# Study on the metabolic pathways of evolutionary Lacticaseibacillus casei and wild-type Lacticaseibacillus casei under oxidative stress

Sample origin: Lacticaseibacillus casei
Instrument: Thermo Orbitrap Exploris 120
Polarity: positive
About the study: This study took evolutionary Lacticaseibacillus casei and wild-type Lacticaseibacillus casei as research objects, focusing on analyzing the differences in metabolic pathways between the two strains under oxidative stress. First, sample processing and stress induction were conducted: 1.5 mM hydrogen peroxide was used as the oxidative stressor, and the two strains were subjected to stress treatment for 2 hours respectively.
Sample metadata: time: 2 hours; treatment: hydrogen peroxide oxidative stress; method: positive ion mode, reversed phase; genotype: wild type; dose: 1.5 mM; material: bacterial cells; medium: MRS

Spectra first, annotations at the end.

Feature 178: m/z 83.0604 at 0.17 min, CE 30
	83.060:14 C4H7N2+ precursor
	56.050:3
	55.054:3
	42.034:100 C2H4N+ loss of C2H3N
Feature 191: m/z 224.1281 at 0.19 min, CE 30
	224.128:100 C12H18NO3+ precursor
	200.972:8
	182.962:3
	177.957:3
	165.055:54 C9H9O3+ loss of C3H9N
	159.945:3
	156.983:6
	155.975:5
	138.972:1
	137.964:3
	121.065:17 C8H9O+ loss of C4H9NO2
	119.049:1
	93.070:15 C7H9+ loss of C5H9NO3
	79.054:4 C6H7+ loss of C6H11NO3
	60.081:7 C3H10N+ loss of C9H8O3
	58.065:10 C3H8N+ loss of C9H10O3
Feature 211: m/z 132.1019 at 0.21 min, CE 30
	132.102:10 C6H14NO2+ precursor
	113.964:45
	90.948:7
	90.903:6
	88.004:2
	86.096:100 C5H12N+ loss of CH2O2
	72.937:10
Feature 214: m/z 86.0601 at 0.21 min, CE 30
	86.060:100 C4H8NO+ precursor
	69.070:2
	69.034:2 C4H5O+ loss of NH3
	68.050:1 C4H6N+ loss of H2O
	58.065:1 C3H8N+ loss of CO
	44.049:3 C2H6N+ loss of C2H2O
	43.018:1 C2H3O+ loss of C2H5N
	41.039:1 C3H5+ loss of CH3NO
Feature 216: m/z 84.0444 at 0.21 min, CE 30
	84.044:100 C4H6NO+ precursor
	56.049:4 C3H6N+ loss of CO
	43.037:2
	42.034:4 C2H4N+ loss of C2H2O
	41.039:1 C3H5+ loss of HNCO
Feature 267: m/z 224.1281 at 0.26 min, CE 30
	224.128:100 C12H18NO3+ precursor
	200.972:6
	182.962:3
	177.956:1
	165.055:50 C9H9O3+ loss of C3H9N
	159.946:3
	156.983:5
	155.975:5
	141.935:2
	138.972:3
	137.965:4
	121.065:18 C8H9O+ loss of C4H9NO2
	119.049:2
	93.070:15 C7H9+ loss of C5H9NO3
	79.054:4 C6H7+ loss of C6H11NO3
	60.081:7 C3H10N+ loss of C9H8O3
	58.065:11 C3H8N+ loss of C9H10O3
Feature 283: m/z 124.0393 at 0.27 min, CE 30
	124.039:100 C6H6NO2+ precursor
	112.040:1
	106.029:3 C6H4NO+ loss of H2O
	97.065:1
	97.029:1 C5H5O2+ loss of HCN
	96.081:1
	96.051:1
	96.044:4 C5H6NO+ loss of CO
	78.033:1 C5H4N+ loss of CH2O2
	42.034:1 C2H4N+ loss of C4H2O2
Feature 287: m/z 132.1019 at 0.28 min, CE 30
	132.102:10 C6H14NO2+ precursor
	113.964:49
	90.948:3
	90.903:7
	89.940:2
	86.096:100 C5H12N+ loss of CH2O2
	72.937:15

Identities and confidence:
178 (83.0604): The ion is C4H7N2+.
191 (224.1281): The ion is C12H18NO3+.
211 (132.1019): C6H14NO2+; most likely C6H13NO2 as [M+H]+. No structure assigned.
Ranked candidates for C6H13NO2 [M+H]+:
- Leucine, CC(C)CC(N)C(=O)O (28%)
- Isoleucine, CCC(C)C(N)C(=O)O (12%)
- Norleucine, CCCCC(N)C(=O)O (5%)
- not listed (55%)
214 (86.0601): C4H8NO+; most likely C4H7NO as [M+H]+. No structure assigned.
216 (84.0444): The ion is C4H6NO+.
267 (224.1281): The ion is C12H18NO3+.
283 (124.0393): C6H6NO2+; most likely C6H5NO2 as [M+H]+. No structure assigned.
Ranked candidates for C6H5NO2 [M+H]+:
- nicotinic acid, O=C(O)c1cccnc1 (5%)
- 6-oxo-1H-pyridine-3-carbaldehyde, O=Cc1ccc(=O)[nH]c1 (3%)
- oxazepine-5-carbaldehyde, O=CC1=CC=NOC=C1 (3%)
- not listed (89%)
287 (132.1019): C6H14NO2+; most likely C6H13NO2 as [M+H]+. No structure assigned.
Ranked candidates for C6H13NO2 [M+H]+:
- Leucine, CC(C)CC(N)C(=O)O (28%)
- Isoleucine, CCC(C)C(N)C(=O)O (12%)
- Norleucine, CCCCC(N)C(=O)O (5%)
- not listed (55%)
